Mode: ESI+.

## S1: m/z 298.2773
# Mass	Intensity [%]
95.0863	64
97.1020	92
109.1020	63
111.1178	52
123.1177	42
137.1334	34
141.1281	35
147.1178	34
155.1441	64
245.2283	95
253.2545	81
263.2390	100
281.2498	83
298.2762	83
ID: Ion formula C18H36NO2+; adduct and structure open. Retention 0.8 min.
Peak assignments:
95.0863 C7H11+
97.1020 C7H13+
109.1020 C8H13+
111.1178 C8H15+
123.1177 C9H15+
137.1334 C10H17+
141.1281 C9H17O+
147.1178 C11H15+
155.1441 C10H19O+
245.2283 C18H29+
253.2545 C17H33O+
263.2390 C18H31O+
281.2498 C18H33O2+
298.2762 C18H36NO2+ precursor
Possible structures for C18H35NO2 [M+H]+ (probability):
0.25 10-oxooctadecanamide, CCCCCCCCC(=O)CCCCCCCCC(N)=O
0.08 8-(3-octyloxiran-2-yl)octanamide, CCCCCCCCC1OC1CCCCCCCC(N)=O
0.67 not listed

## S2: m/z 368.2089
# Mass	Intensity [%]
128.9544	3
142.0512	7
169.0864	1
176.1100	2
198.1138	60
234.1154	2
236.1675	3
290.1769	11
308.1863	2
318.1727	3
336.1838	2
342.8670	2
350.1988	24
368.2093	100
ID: Ion C19H30NO6+, likely [M+H]+ of C19H29NO6; structure open. Retention 0.5 min.
Peak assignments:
142.0512 C6H8NO3+
198.1138 C10H16NO3+
290.1769 C17H24NO3+
318.1727 C18H24NO4+
350.1988 C19H28NO5+
368.2093 C19H30NO6+ precursor

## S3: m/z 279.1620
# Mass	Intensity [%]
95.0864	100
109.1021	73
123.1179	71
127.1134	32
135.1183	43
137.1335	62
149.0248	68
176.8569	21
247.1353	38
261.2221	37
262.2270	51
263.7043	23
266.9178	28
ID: Ion formula C16H23O4+; adduct and structure open. Retention 1.1 min.
Peak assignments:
95.0864 C7H11+
109.1021 C8H13+
123.1179 C9H15+
127.1134 C8H15O+
135.1183 C10H15+
137.1335 C10H17+
149.0248 C8H5O3+
247.1353 C15H19O3+

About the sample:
Organism or sample type: Mus musculus
MS platform: LTQ Orbitrap Velos
Preparation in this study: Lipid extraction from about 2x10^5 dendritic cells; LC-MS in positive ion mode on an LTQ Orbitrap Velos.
Sample: method: lipidomics, positive mode, LTQ Orbitrap Velos; treatment: West Nile virus wild type (WNV-NY); material: dendritic cells; time: 8 h
Dataset: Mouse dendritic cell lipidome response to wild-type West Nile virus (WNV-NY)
